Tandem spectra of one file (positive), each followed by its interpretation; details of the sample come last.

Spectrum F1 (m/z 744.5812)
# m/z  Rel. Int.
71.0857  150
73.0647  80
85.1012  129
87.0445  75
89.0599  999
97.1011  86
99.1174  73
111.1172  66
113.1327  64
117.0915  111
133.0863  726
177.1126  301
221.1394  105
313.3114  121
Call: Likely formula C38H78O12 ([M+NH4]+, ion C38H82NO12+). Class: Organooxygen compounds. Eluted at 1970 s.
Ranked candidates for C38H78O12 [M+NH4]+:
  CCCCCCCCCCCCCCCCOCCOCCOCCOCCOCCOCCOCCOCCOCCOCCOCCO: 44%
  not listed: 56%
Peaks:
  m/z 313.3114 C20H41O2+
  m/z 221.1394 C10H21O5+
  m/z 177.1126 C8H17O4+
  m/z 133.0863 C6H13O3+
  m/z 117.0915 C6H13O2+
  m/z 113.1327 C8H17+
  m/z 111.1172 C8H15+
  m/z 99.1174 C7H15+
  m/z 97.1011 C7H13+
  m/z 89.0599 C4H9O2+
  m/z 87.0445 C4H7O2+
  m/z 85.1012 C6H13+
  m/z 73.0647 C4H9O+
  m/z 71.0857 C5H11+

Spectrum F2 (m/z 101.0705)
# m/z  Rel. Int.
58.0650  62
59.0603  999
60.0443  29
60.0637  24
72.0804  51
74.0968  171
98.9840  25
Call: Likely formula C4H8N2O ([M+H]+, ion C4H9N2O+). Eluted at 2231 s.
Peaks:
  m/z 59.0603 C2H7N2+ (loss of C2H2O)
  m/z 58.0650 C3H8N+ (loss of HNCO)

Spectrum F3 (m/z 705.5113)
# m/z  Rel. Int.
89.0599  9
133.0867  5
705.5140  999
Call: Likely formula C36H74O11 ([M+Na]+, ion C36H74NaO11+). Class: Organooxygen compounds. Another ion of the same compound would help confirm this. Eluted at 1969 s.
Peaks:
  m/z 705.5140 C36H74NaO11+ precursor
  m/z 133.0867 C6H13O3+
  m/z 89.0599 C4H9O2+

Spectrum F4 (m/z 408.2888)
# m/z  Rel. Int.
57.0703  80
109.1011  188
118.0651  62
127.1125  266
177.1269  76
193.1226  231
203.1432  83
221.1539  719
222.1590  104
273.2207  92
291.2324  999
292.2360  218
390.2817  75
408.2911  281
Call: Level 4: C27H37NO2 | [M+H]+. Eluted at 1963 s.
Peaks:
  m/z 408.2911 C27H38NO2+ precursor
  m/z 291.2324 C19H31O2+
  m/z 273.2207 C19H29O+
  m/z 221.1539 C14H21O2+
  m/z 203.1432 C14H19O+
  m/z 193.1226 C12H17O2+
  m/z 177.1269 C12H17O+
  m/z 127.1125 C8H15O+
  m/z 118.0651 C8H8N+
  m/z 109.1011 C8H13+
  m/z 57.0703 C4H9+

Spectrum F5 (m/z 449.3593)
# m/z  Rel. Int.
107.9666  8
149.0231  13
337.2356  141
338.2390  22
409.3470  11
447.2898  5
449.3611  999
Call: Likely formula C26H50O4 ([M+Na]+, ion C26H50NaO4+). Class: Fatty Acyls. Eluted at 2245 s.
Ranked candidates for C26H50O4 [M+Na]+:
  bis (2ethylhexyl) sebacate, CCCCC(CC)COC(=O)CCCCCCCCC(=O)OCC(CC)CCCC: 19%
  Dioctyl sebacate, CCCCCCCCOC(=O)CCCCCCCCC(=O)OCCCCCCCC: 10%
  bis(6-methylheptyl) decanedioate, CC(C)CCCCCOC(=O)CCCCCCCCC(=O)OCCCCCC(C)C: 8%
  not listed: 63%
Peaks:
  m/z 449.3611 C26H50NaO4+ precursor
  m/z 337.2356 C18H34NaO4+

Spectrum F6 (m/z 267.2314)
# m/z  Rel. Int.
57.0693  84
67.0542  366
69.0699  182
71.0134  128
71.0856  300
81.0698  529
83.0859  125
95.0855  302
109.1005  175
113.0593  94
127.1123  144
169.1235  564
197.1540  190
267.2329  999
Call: Ion formula C17H31O2+; adduct and structure open. Eluted at 1810 s.
Peaks:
  m/z 267.2329 C17H31O2+ precursor
  m/z 197.1540 C12H21O2+ (loss of C5H10)
  m/z 169.1235 C10H17O2+ (loss of C7H14)
  m/z 127.1123 C8H15O+
  m/z 113.0593 C6H9O2+
  m/z 109.1005 C8H13+
  m/z 95.0855 C7H11+
  m/z 83.0859 C6H11+
  m/z 81.0698 C6H9+
  m/z 71.0856 C5H11+
  m/z 71.0134 C3H3O2+
  m/z 69.0699 C5H9+
  m/z 67.0542 C5H7+
  m/z 57.0693 C4H9+

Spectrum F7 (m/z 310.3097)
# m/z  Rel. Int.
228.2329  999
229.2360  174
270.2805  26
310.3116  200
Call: Likely formula C20H39NO ([M+H]+, ion C20H40NO+). Eluted at 1903 s.
Ranked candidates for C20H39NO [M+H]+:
  N-cyclohexyltetradecanamide, CCCCCCCCCCCCCC(=O)NC1CCCCC1: 46%
  not listed: 54%
Peaks:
  m/z 310.3116 C20H40NO+ precursor
  m/z 228.2329 C14H30NO+ (loss of C6H10)

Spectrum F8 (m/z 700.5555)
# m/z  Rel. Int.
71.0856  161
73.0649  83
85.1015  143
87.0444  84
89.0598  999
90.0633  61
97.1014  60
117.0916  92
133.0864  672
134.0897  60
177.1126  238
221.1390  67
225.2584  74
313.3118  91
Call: Likely formula C36H74O11 ([M+NH4]+, ion C36H78NO11+). Class: Organooxygen compounds. Eluted at 1972 s.
Ranked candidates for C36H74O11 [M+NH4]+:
  CCCCCCCCCCCCCCCCOCCOCCOCCOCCOCCOCCOCCOCCOCCOCCO: 50%
  not listed: 50%
Peaks:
  m/z 313.3118 C20H41O2+
  m/z 225.2584 C16H33+
  m/z 221.1390 C10H21O5+
  m/z 177.1126 C8H17O4+
  m/z 133.0864 C6H13O3+
  m/z 117.0916 C6H13O2+
  m/z 97.1014 C7H13+
  m/z 89.0598 C4H9O2+
  m/z 87.0444 C4H7O2+
  m/z 85.1015 C6H13+
  m/z 73.0649 C4H9O+
  m/z 71.0856 C5H11+

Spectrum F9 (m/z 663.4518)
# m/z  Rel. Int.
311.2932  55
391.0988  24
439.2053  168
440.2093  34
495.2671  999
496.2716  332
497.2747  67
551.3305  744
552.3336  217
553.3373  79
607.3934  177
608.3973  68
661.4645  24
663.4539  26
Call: C42H63O4P, seen as [M+H]+. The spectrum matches Tris(2,4-di-tert-butylphenyl)phosphate, CC(C)(C)c1ccc(OP(=O)(Oc2ccc(C(C)(C)C)cc2C(C)(C)C)Oc2ccc(C(C)(C)C)cc2C(C)(C)C)c(C(C)(C)C)c1 (MSI level 2). Belongs to Organic acids and derivatives > Organic phosphoric acids and derivatives. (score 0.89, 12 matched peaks). Eluted at 2202 s.
Peaks:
  m/z 663.4539 C42H64O4P+ precursor
  m/z 607.3934 C38H56O4P+ (loss of C4H8)
  m/z 551.3305 C34H48O4P+
  m/z 495.2671 C30H40O4P+
  m/z 439.2053 C26H32O4P+

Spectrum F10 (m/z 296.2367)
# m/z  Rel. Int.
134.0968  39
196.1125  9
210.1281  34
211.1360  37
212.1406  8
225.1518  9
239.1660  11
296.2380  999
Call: Likely formula C21H29N ([M+H]+, ion C21H30N+). Eluted at 1883 s.
Peaks:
  m/z 296.2380 C21H30N+ precursor
  m/z 225.1518 C16H19N+•
  m/z 211.1360 C15H17N+•
  m/z 210.1281 C15H16N+ (loss of C6H14)
  m/z 196.1125 C14H14N+
  m/z 134.0968 C9H12N+

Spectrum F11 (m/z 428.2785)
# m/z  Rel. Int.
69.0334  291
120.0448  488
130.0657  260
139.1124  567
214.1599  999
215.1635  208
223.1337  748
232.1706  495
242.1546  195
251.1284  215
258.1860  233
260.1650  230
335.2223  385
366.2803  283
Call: Likely formula C26H37NO4 ([M+H]+, ion C26H38NO4+). Eluted at 1851 s.
Peaks:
  m/z 366.2803 C25H36NO+ (loss of CH2O3)
  m/z 335.2223 C20H31O4+ (loss of C6H7N)
  m/z 260.1650 C16H22NO2+
  m/z 258.1860 C17H24NO+
  m/z 251.1284 C14H19O4+
  m/z 242.1546 C16H20NO+
  m/z 232.1706 C15H22NO+
  m/z 223.1337 C13H19O3+
  m/z 214.1599 C15H20N+
  m/z 139.1124 C9H15O+
  m/z 130.0657 C9H8N+
  m/z 120.0448 C7H6NO+
  m/z 69.0334 C4H5O+

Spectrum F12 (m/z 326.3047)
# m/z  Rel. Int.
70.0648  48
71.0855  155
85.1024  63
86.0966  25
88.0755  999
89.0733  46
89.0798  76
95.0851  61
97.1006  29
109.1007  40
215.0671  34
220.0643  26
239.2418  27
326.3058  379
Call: Ion formula C20H40NO2+; adduct and structure open. Eluted at 1931 s.
Peaks:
  m/z 326.3058 C20H40NO2+ precursor
  m/z 95.0851 C7H11+
  m/z 88.0755 C4H10NO+
  m/z 71.0855 C5H11+
  m/z 70.0648 C4H8N+

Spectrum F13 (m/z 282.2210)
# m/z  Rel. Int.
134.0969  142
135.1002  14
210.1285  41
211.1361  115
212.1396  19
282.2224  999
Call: Likely formula C20H27N ([M+H]+, ion C20H28N+). Class: Benzene and substituted derivatives. Eluted at 1822 s.
Ranked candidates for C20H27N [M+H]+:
  N-phenyl-4-(2,4,4-trimethylpentan-2-yl)aniline, CC(C)(C)CC(C)(C)c1ccc(Nc2ccccc2)cc1: 32%
  DBDPA, CC(C)(C)c1ccc(Nc2ccc(C(C)(C)C)cc2)cc1: 4%
  not listed: 64%
Peaks:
  m/z 282.2224 C20H28N+ precursor
  m/z 211.1361 C15H17N+•
  m/z 210.1285 C15H16N+ (loss of C5H12)
  m/z 134.0969 C9H12N+

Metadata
Organism: Pseudomonas putida
Acquired on: maXis
Preparation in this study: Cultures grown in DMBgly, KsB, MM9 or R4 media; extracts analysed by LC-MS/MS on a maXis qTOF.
Medium: DMBgly
Strain: BW11M1
Dataset: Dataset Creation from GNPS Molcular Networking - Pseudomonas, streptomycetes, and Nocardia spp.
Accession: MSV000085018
